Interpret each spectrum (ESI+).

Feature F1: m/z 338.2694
peak 52.0052 58
peak 54.9677 52
peak 55.0548 70 "C4H7+"
peak 57.0703 63 "C4H9+"
peak 60.0752 57
peak 62.0605 999 "C2H8NO+"
peak 67.0546 79 "C5H7+"
peak 76.0501 62
peak 79.0544 67 "C6H7+"
peak 81.0336 69 "C5H5O+"
peak 81.0700 116 "C6H9+"
peak 89.0598 110
peak 93.0700 103 "C7H9+"
peak 95.0856 137 "C7H11+"
peak 105.0702 67 "C8H9+"
peak 107.0857 90 "C8H11+"
peak 109.1015 75 "C8H13+"
peak 151.1119 147 "C10H15O+"
peak 161.1326 135 "C12H17+"
peak 193.8744 65
peak 195.1238 79
peak 196.1339 490 "C11H18NO2+"
peak 214.1440 727 "C11H20NO3+"
peak 215.1475 68
peak 219.7920 57
peak 221.2142 67
peak 226.2710 64
peak 248.2152 65
peak 277.2171 118 "C18H29O2+ (C2H7NO lost)"
peak 305.0759 68
peak 309.7413 72
peak 315.2557 65
peak 319.0789 65
peak 320.2586 788 "C20H34NO2+ (H2O lost)"
peak 321.2602 190
peak 338.2675 307 "C20H36NO3+ (precursor)"
Call: Composition C20H36NO3+; not identified further. RT = 297 s

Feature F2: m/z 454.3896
peak 67.0546 71 "C5H7+"
peak 69.0702 48 "C5H9+"
peak 81.0701 225 "C6H9+"
peak 83.0857 60 "C6H11+"
peak 93.0700 55 "C7H9+"
peak 95.0856 190 "C7H11+"
peak 107.0857 139 "C8H11+"
peak 109.1014 154 "C8H13+"
peak 115.0756 74 "C6H11O2+"
peak 119.0858 68 "C9H11+"
peak 121.1015 135 "C9H13+"
peak 123.1171 178 "C9H15+"
peak 133.1017 66 "C10H13+"
peak 135.1172 169 "C10H15+"
peak 145.1018 44 "C11H13+"
peak 147.1171 138 "C11H15+"
peak 149.1328 150 "C11H17+"
peak 161.1327 168 "C12H17+"
peak 163.1482 121 "C12H19+"
peak 175.1486 165 "C13H19+"
peak 177.1643 59 "C13H21+"
peak 187.1485 49 "C14H19+"
peak 189.1643 152 "C14H21+"
peak 201.1645 138 "C15H21+"
peak 203.1801 120 "C15H23+"
peak 215.1796 147 "C16H23+"
peak 229.1955 71 "C17H25+"
peak 243.2108 135 "C18H27+"
peak 255.2106 50
peak 257.2266 119
peak 365.3207 65 "C27H41+ (H11NO4 lost)"
peak 383.3313 132 "C27H43O+ (H9NO3 lost)"
peak 401.3418 999 "C27H45O2+ (2 H2O + NH3 lost)"
peak 402.3451 376
peak 419.3522 55 "C27H47O3+ (H2O + NH3 lost)"
peak 433.2804 77
Call: Ion C27H52NO4+, likely [M+NH4]+ of C27H48O4; structure open. Class: Steroids and steroid derivatives. RT = 294 s

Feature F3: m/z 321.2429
peak 62.0605 71
peak 69.0703 69 "C5H9+"
peak 81.0701 397 "C6H9+"
peak 83.0857 65 "C6H11+"
peak 93.0700 100 "C7H9+"
peak 95.0856 432 "C7H11+"
peak 97.1013 73 "C7H13+"
peak 99.0442 186
peak 105.0701 126
peak 107.0857 201 "C8H11+"
peak 109.1014 298 "C8H13+"
peak 119.0858 169 "C9H11+"
peak 121.1015 557 "C9H13+"
peak 122.1048 64
peak 123.1171 140 "C9H15+"
peak 133.1016 139 "C10H13+"
peak 135.1172 304 "C10H15+"
peak 137.1329 67 "C10H17+"
peak 139.0758 158 "C8H11O2+"
peak 147.1172 122 "C11H15+"
peak 149.1328 122 "C11H17+"
peak 159.1169 81 "C12H15+"
peak 161.1327 111 "C12H17+"
peak 173.1329 67 "C13H17+"
peak 175.1483 71 "C13H19+"
peak 179.1072 68
peak 189.1643 223 "C14H21+"
peak 191.1799 999 "C14H23+"
peak 192.1834 149
peak 197.1181 70 "C11H17O3+"
peak 229.1954 225
peak 233.1538 67 "C15H21O2+ (C5H12O lost)"
peak 285.2215 175 "C20H29O+ (2 H2O lost)"
peak 303.2320 492 "C20H31O2+ (H2O lost)"
peak 304.2357 137
peak 321.2428 72 "C20H33O3+ (precursor)"
Call: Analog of Sclareolide (CC1(C)CCCC2(C)C1CCC1(C)OC(=O)CC12); mass difference +70.0419, +C4H6O. Likely C20H32O3, observed as [M+H]+. The formula is firmer than the structure. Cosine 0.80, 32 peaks. RT = 274 s

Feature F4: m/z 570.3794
peak 81.0702 57
peak 85.0650 48
peak 91.8886 51
peak 93.0702 62
peak 95.0857 76 "C7H11+"
peak 107.0857 51 "C8H11+"
peak 120.0811 717 "C8H10N+"
peak 121.0846 89
peak 131.0858 53
peak 133.1017 55 "C10H13+"
peak 135.1172 64
peak 136.0761 234
peak 137.0603 55
peak 157.1013 49 "C12H13+"
peak 159.1171 54 "C12H15+"
peak 179.0705 155
peak 180.1023 999 "C10H14NO2+"
peak 181.1058 100
peak 183.1173 45 "C14H15+"
peak 185.1330 53 "C14H17+"
peak 196.0975 422
peak 201.1646 53 "C15H21+"
peak 209.1332 78 "C16H17+"
peak 211.1488 100 "C16H19+"
peak 213.1645 96 "C16H21+"
peak 227.1433 75 "C16H19O+"
peak 227.1797 57 "C17H23+"
peak 229.1586 49 "C16H21O+"
peak 237.1638 69 "C18H21+"
peak 262.1442 82 "C15H20NO3+"
peak 295.2051 49
peak 319.2425 163 "C24H31+"
peak 321.2586 59
peak 337.2527 378 "C24H33O+"
peak 338.2562 109
peak 516.3499 151 "C34H46NO3+ (3 H2O lost)"
Call: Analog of Phe-CA (CC(CCC(=O)NC(Cc1ccccc1)C(=O)O)C1CCC2C3C(O)CC4CC(O)CCC4(C)C3CC(O)C12C); mass difference +14.0157, +CH2. Ion C34H52NO6+, neutral C34H51NO6. The scaffold is a hypothesis. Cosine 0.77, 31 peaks. RT = 296 s

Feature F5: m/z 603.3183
peak 52.9010 17
peak 60.9067 18
peak 88.0351 19
peak 91.8883 49
peak 124.0762 98 "C7H10NO+"
peak 139.9814 24
peak 144.1712 21
peak 152.1073 24
peak 177.8168 20
peak 194.1183 999 "C11H16NO2+"
peak 195.1215 113
peak 203.2142 22
peak 206.9995 22
peak 252.8618 21
peak 297.1243 30
peak 299.1394 233 "C17H19N2O3+"
peak 300.1429 33
peak 315.1710 50 "C18H23N2O3+"
peak 317.1866 470 "C18H25N2O3+"
peak 318.1901 77
peak 349.6863 27
peak 360.2995 22
peak 416.9703 24
peak 478.2350 74 "C27H32N3O5+"
Call: Ion C34H43N4O6+, likely [M+H]+ of C34H42N4O6; structure open. Class: Tetrapyrroles and derivatives. RT = 292 s

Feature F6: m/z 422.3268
peak 55.0548 24
peak 60.0813 208 "C3H10N+"
peak 62.0605 171 "C2H8NO+"
peak 67.0546 129 "C5H7+"
peak 69.0704 43 "C5H9+"
peak 81.0701 222 "C6H9+"
peak 82.0736 20
peak 82.9357 19
peak 84.0811 73 "C5H10N+"
peak 85.0286 999 "C4H5O2+"
peak 86.0321 39
peak 91.8895 43
peak 93.0701 60 "C7H9+"
peak 95.0856 200 "C7H11+"
peak 96.0891 31
peak 107.0856 25
peak 109.1013 105 "C8H13+"
peak 121.0077 21
peak 121.1014 41 "C9H13+"
peak 123.1173 49 "C9H15+"
peak 129.1031 37
peak 130.8849 22
peak 135.1174 57 "C10H15+"
peak 144.1025 64 "C7H14NO2+"
peak 155.0431 38
peak 179.8331 21
peak 257.2817 24
peak 276.7774 26
peak 322.2748 52 "C20H36NO2+"
peak 323.2795 32
peak 343.0906 25
peak 405.2364 27
peak 414.7717 28
peak 422.3269 537 "C25H44NO4+ (precursor)"
Call: Composition C25H44NO4+; not identified further. Class: Fatty Acyls. RT = 298 s

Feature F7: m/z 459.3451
peak 51.0379 52
peak 81.0702 24
peak 91.8898 49
peak 93.0701 28
peak 93.9540 25
peak 94.9544 24
peak 95.0856 33 "C7H11+"
peak 96.9158 27
peak 107.0858 48 "C8H11+"
peak 109.1013 32 "C8H13+"
peak 119.0859 754 "C9H11+"
peak 120.0892 50
peak 121.1014 31 "C9H13+"
peak 135.0809 234 "C9H11O+"
peak 136.0846 29
peak 151.0757 34 "C9H11O2+"
peak 165.0917 65 "C10H13O2+"
peak 208.9729 28
peak 301.0606 26
peak 340.3107 33
peak 368.9408 28
peak 415.2120 33
peak 426.8831 31
peak 459.3449 999 "C27H48NaO4+ (precursor)"
Call: Ion C27H48NaO4+, likely [M+Na]+ of C27H48O4; structure open. Class: Steroids and steroid derivatives. This ion alone may not settle the call. RT = 294 s

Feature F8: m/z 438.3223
peak 55.0548 56 "C4H7+"
peak 60.0813 279 "C3H10N+"
peak 67.0547 250 "C5H7+"
peak 69.0705 129 "C5H9+"
peak 71.0495 189 "C4H7O+"
peak 79.0546 106 "C6H7+"
peak 81.0701 303 "C6H9+"
peak 83.0859 72 "C6H11+"
peak 85.0286 353 "C4H5O2+"
peak 91.0545 106 "C7H7+"
peak 93.0702 150 "C7H9+"
peak 95.0856 271 "C7H11+"
peak 97.0651 64 "C6H9O+"
peak 97.1015 49 "C7H13+"
peak 105.0703 117 "C8H9+"
peak 107.0858 163 "C8H11+"
peak 109.1016 140 "C8H13+"
peak 111.0444 50 "C6H7O2+"
peak 113.0966 66 "C7H13O+"
peak 119.0859 185 "C9H11+"
peak 121.1016 129 "C9H13+"
peak 123.1173 56 "C9H15+"
peak 133.1017 238 "C10H13+"
peak 135.1174 98 "C10H15+"
peak 144.1025 128 "C7H14NO2+"
peak 147.1175 133 "C11H15+"
peak 159.1169 54 "C12H15+"
peak 161.1331 111 "C12H17+"
peak 175.1485 50 "C13H19+"
peak 191.1806 47 "C14H23+"
peak 213.0766 65 "C10H13O5+"
peak 217.1954 141 "C16H25+"
peak 367.3005 155
peak 368.3032 55
peak 385.3114 117
peak 438.3217 999 "C25H44NO5+ (precursor)"
Call: Lipid: CAR 18:3;O (C25H43NO5, [M+H]+). The places of the oxygens and of any double bond are not determined. RT = 281 s

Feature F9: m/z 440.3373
peak 60.0814 202 "C3H10N+"
peak 81.0701 113 "C6H9+"
peak 85.0286 999 "C4H5O2+"
peak 86.0323 58
peak 90.9769 172
peak 95.0858 103 "C7H11+"
peak 119.9338 63
peak 121.1017 66 "C9H13+"
peak 135.1176 64 "C10H15+"
peak 140.0730 59
peak 149.1324 57 "C11H17+"
peak 158.9646 78
peak 178.0316 56
peak 210.2595 77
peak 251.2941 58
peak 253.8071 62
peak 324.8146 64
peak 398.4611 76
peak 399.1948 66
peak 440.3378 529 "C25H46NO5+ (precursor)"
Call: Level 3: CAR 18:2;O | C25H45NO5 | [M+H]+. RT = 285 s

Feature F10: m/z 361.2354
peak 85.0285 11
peak 90.9768 26
peak 97.0650 6
peak 113.0601 5
peak 139.0371 340 "C5H8NaO3+"
peak 140.0404 19
peak 158.9645 8
peak 177.0891 10
peak 226.9520 5
peak 245.1516 15 "C14H22NaO2+"
peak 245.1878 63 "C15H26NaO+"
peak 246.1908 7
peak 259.1674 6
peak 343.2247 63 "C20H32NaO3+ (H2O lost)"
peak 344.2282 15
peak 361.2354 999 "C20H34NaO4+ (precursor)"
Call: Ion C20H34NaO4+, likely [M+Na]+ of C20H34O4; structure open. RT = 274 s

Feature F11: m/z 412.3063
peak 55.0548 29
peak 57.0705 40 "C4H9+"
peak 60.0813 255 "C3H10N+"
peak 67.0546 168 "C5H7+"
peak 69.0702 128 "C5H9+"
peak 71.0859 30
peak 79.0545 85 "C6H7+"
peak 81.0701 160 "C6H9+"
peak 83.0857 64 "C6H11+"
peak 85.0286 757 "C4H5O2+"
peak 85.1014 16
peak 93.0700 128 "C7H9+"
peak 95.0856 200 "C7H11+"
peak 97.0650 48 "C6H9O+"
peak 97.1013 56 "C7H13+"
peak 103.0392 21
peak 107.0857 126 "C8H11+"
peak 109.1014 233 "C8H13+"
peak 111.0807 43 "C7H11O+"
peak 111.1171 36 "C8H15+"
peak 121.1015 401 "C9H13+"
peak 122.1047 33
peak 123.1171 100 "C9H15+"
peak 133.1016 16
peak 135.1172 225 "C10H15+"
peak 136.1205 19
peak 141.1279 27
peak 144.1023 96 "C7H14NO2+"
peak 145.0499 44 "C6H9O4+"
peak 149.1328 60 "C11H17+"
peak 191.1799 248 "C14H23+"
peak 192.1837 36
peak 209.1903 56 "C14H25O+"
peak 233.1902 20
peak 251.2007 29
peak 412.3061 999 "C23H42NO5+ (precursor)"
Call: Lipid: CAR 16:2;O (C23H41NO5, [M+H]+). RT = 276 s

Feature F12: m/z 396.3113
peak 55.0548 30
peak 57.0340 12
peak 60.0813 143 "C3H10N+"
peak 67.0547 16
peak 69.0703 61 "C5H9+"
peak 81.0701 31
peak 83.0857 35
peak 85.0286 999 "C4H5O2+"
peak 86.0319 34
peak 93.0701 11
peak 95.0857 35
peak 97.1013 25
peak 107.0857 11
peak 109.1014 18
peak 111.1171 12
peak 119.0858 16
peak 123.1171 11
peak 133.1015 16
peak 135.1172 13
peak 137.1329 12
peak 144.1025 32
peak 147.1172 15
peak 161.1327 14
peak 217.1956 18
peak 360.2519 11
peak 396.3113 454 "C23H42NO4+ (precursor)"
Call: Level 3: CAR 16:2 | C23H41NO4 | [M+H]+. RT = 288 s

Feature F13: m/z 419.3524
peak 67.0546 204
peak 69.0704 93
peak 79.0546 83
peak 81.0701 585 "C6H9+"
peak 83.0859 132 "C6H11+"
peak 93.0701 142 "C7H9+"
peak 95.0856 504 "C7H11+"
peak 101.0601 109
peak 105.0703 112 "C8H9+"
peak 107.0858 244 "C8H11+"
peak 109.1014 336 "C8H13+"
peak 115.0759 85
peak 119.0858 155 "C9H11+"
peak 121.1014 286 "C9H13+"
peak 123.1171 272 "C9H15+"
peak 133.1016 165 "C10H13+"
peak 135.1172 358 "C10H15+"
peak 145.1017 115 "C11H13+"
peak 147.1172 330 "C11H15+"
peak 149.1329 281 "C11H17+"
peak 159.1172 101 "C12H15+"
peak 161.1328 332 "C12H17+"
peak 163.1483 213 "C12H19+"
peak 175.1485 259 "C13H19+"
peak 177.1647 91 "C13H21+"
peak 187.1491 90 "C14H19+"
peak 189.1643 336 "C14H21+"
peak 201.1643 283 "C15H21+"
peak 203.1796 170 "C15H23+"
peak 215.1799 267 "C16H23+"
peak 229.1955 202 "C17H25+"
peak 243.2105 222 "C18H27+"
peak 257.2268 159 "C19H29+"
peak 383.3315 143 "C27H43O+ (2 H2O lost)"
peak 401.3419 999 "C27H45O2+ (H2O lost)"
peak 402.3456 314
Call: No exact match. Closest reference: 3-hydroxy-5-cholestenoic acid, CC(CCCC(C)C1CCC2C3CC=C4CC(O)CCC4(C)C3CCC12C)C(=O)O ([M+H]+ 417.3363), shifted by +2.0157 (+H2). That gives C27H46O3 ([M+H]+). Reads as two more hydrogens (a reduced form). The link is tentative. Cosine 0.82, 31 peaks. RT = 295 s

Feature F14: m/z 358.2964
peak 57.0704 29
peak 60.0812 105 "C3H10N+"
peak 71.0858 33
peak 81.0701 43 "C6H9+"
peak 83.0857 26
peak 84.0809 31
peak 85.0285 999 "C4H5O2+"
peak 85.1013 18
peak 86.0319 43
peak 93.0700 19
peak 95.0856 46 "C7H11+"
peak 105.0701 15
peak 107.0857 28
peak 109.1014 36
peak 119.0858 20
peak 121.1014 31
peak 133.1016 25
peak 135.1172 47 "C10H15+"
peak 144.1022 23
peak 147.1171 39
peak 148.1205 14
peak 149.1328 26
peak 159.1168 13
peak 161.1326 49 "C12H17+"
peak 162.1361 16
peak 163.1482 22
peak 175.1485 26
peak 189.1642 15
peak 197.1905 38
peak 201.1643 22
peak 215.1796 23
peak 247.1694 15
peak 275.2007 15
peak 299.2219 86 "C17H31O4+ (C3H9N lost)"
peak 300.2253 15
peak 358.2969 394 "C20H40NO4+ (precursor)"
Call: acylcarnitine; CAR 13:0; C20H39NO4; [M+H]+. RT = 277 s

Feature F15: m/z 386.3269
peak 60.0813 133 "C3H10N+"
peak 62.0605 27
peak 69.0702 22
peak 79.0287 25
peak 81.0701 77 "C6H9+"
peak 85.0286 999 "C4H5O2+"
peak 86.0319 37
peak 88.9065 21
peak 89.0600 27
peak 95.0857 71 "C7H11+"
peak 97.1014 36
peak 99.0440 24
peak 101.0599 24
peak 105.0699 23
peak 107.0857 44 "C8H11+"
peak 109.1015 45 "C8H13+"
peak 111.1170 39
peak 115.0090 24
peak 119.0859 55 "C9H11+"
peak 124.1204 28
peak 138.9298 24
peak 145.1014 28
peak 147.1174 78 "C11H15+"
peak 161.1331 43 "C12H17+"
peak 173.1331 42 "C13H17+"
peak 175.1485 34
peak 207.1386 137 "C13H19O2+"
peak 213.1648 46
peak 241.1957 27
peak 287.2009 37
peak 324.2900 47 "C20H38NO2+ (C2H6O2 lost)"
peak 327.2525 55
peak 365.4262 26
peak 369.2788 150
peak 386.3268 516 "C22H44NO4+ (precursor)"
Call: acylcarnitine; CAR 15:0; C22H43NO4; [M+H]+. RT = 295 s

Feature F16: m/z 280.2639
peak 55.0548 70 "C4H7+"
peak 56.0500 51 "C3H6N+"
peak 57.0704 35 "C4H9+"
peak 58.0292 21 "C2H4NO+"
peak 60.0449 26 "C2H6NO+"
peak 67.0547 125 "C5H7+"
peak 68.0581 17
peak 69.0703 75 "C5H9+"
peak 79.0546 60 "C6H7+"
peak 81.0701 171 "C6H9+"
peak 82.0653 39 "C5H8N+"
peak 83.0857 57 "C6H11+"
peak 86.0601 41 "C4H8NO+"
peak 91.0543 51 "C7H7+"
peak 91.8885 19
peak 93.0700 57 "C7H9+"
peak 95.0856 130 "C7H11+"
peak 96.0809 23 "C6H10N+"
peak 97.1013 40 "C7H13+"
peak 100.0758 27 "C5H10NO+"
peak 105.0701 34 "C8H9+"
peak 107.0857 30 "C8H11+"
peak 109.1014 103 "C8H13+"
peak 119.0858 50 "C9H11+"
peak 121.1014 50 "C9H13+"
peak 123.1171 25 "C9H15+"
peak 133.1018 20 "C10H13+"
peak 135.1173 21 "C10H15+"
peak 147.1173 27 "C11H15+"
peak 225.1025 69
peak 238.1106 20
peak 239.1186 31
peak 250.2532 111 "C17H32N+ (CH2O lost)"
peak 251.2570 23
peak 262.2532 55 "C18H32N+ (H2O lost)"
peak 280.2638 999 "C18H34NO+ (precursor)"
Call: Composition C18H34NO+; not identified further. RT = 275 s

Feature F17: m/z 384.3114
peak 69.0703 82 "C5H9+"
peak 81.0701 430 "C6H9+"
peak 93.0700 85 "C7H9+"
peak 95.0856 348 "C7H11+"
peak 97.1016 70 "C7H13+"
peak 99.0443 270 "C5H7O2+"
peak 105.0701 100 "C8H9+"
peak 107.0858 175 "C8H11+"
peak 109.1014 272 "C8H13+"
peak 119.0859 197 "C9H11+"
peak 121.1015 999 "C9H13+"
peak 122.1049 80
peak 123.1171 152 "C9H15+"
peak 133.1017 136 "C10H13+"
peak 135.1172 355 "C10H15+"
peak 139.0759 135 "C8H11O2+"
peak 145.1018 65 "C11H13+"
peak 147.1173 117 "C11H15+"
peak 149.1329 169 "C11H17+"
peak 159.1170 102 "C12H15+"
peak 161.1325 166 "C12H17+"
peak 163.1487 67 "C12H19+"
peak 175.1489 72 "C13H19+"
peak 187.1488 73 "C14H19+"
peak 189.1643 271 "C14H21+"
peak 191.1800 557 "C14H23+"
peak 192.1834 106
peak 197.1337 72 "C15H17+"
peak 205.1959 91 "C15H25+"
peak 215.1437 64
peak 229.1955 186
peak 233.1541 97
peak 267.2118 58 "C20H27+"
peak 285.2218 96 "C20H29O+ (C2H13NO3 lost)"
peak 303.2321 267 "C20H31O2+ (C2H11NO2 lost)"
peak 304.2353 93
Call: Ion formula probably C22H42NO4+. Class: Prenol lipids. RT = 274 s

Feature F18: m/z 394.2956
peak 55.0547 25
peak 60.0813 115 "C3H10N+"
peak 67.0547 59 "C5H7+"
peak 69.0702 38
peak 79.0546 29
peak 81.0701 75 "C6H9+"
peak 85.0286 999 "C4H5O2+"
peak 86.0319 88
peak 91.8901 23
peak 93.0700 72 "C7H9+"
peak 95.0856 54 "C7H11+"
peak 105.0701 26
peak 107.0857 65 "C8H11+"
peak 109.1014 43 "C8H13+"
peak 117.0875 22
peak 120.8532 20
peak 121.1014 39
peak 126.0530 76
peak 131.0858 23
peak 133.1017 35
peak 144.1024 49 "C7H14NO2+"
peak 149.0236 27
peak 157.0499 29
peak 179.0065 24
peak 191.1794 42 "C14H23+"
peak 235.0351 22
peak 253.8818 23
peak 258.8282 26
peak 268.2639 36
peak 290.2461 30
peak 335.3042 82
peak 336.3067 31
peak 360.2510 77
peak 394.2947 388 "C23H40NO4+ (precursor)"
Call: Composition C23H40NO4+; not identified further. Class: Fatty Acyls. RT = 280 s

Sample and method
Source: Homo sapiens
Acquired on: Q Exactive
Preparation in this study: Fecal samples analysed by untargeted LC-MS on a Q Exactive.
Clinical group: inflammatory bowel disease
Material: feces
Data set: IBD Stool Samples Metabolomics
Keywords: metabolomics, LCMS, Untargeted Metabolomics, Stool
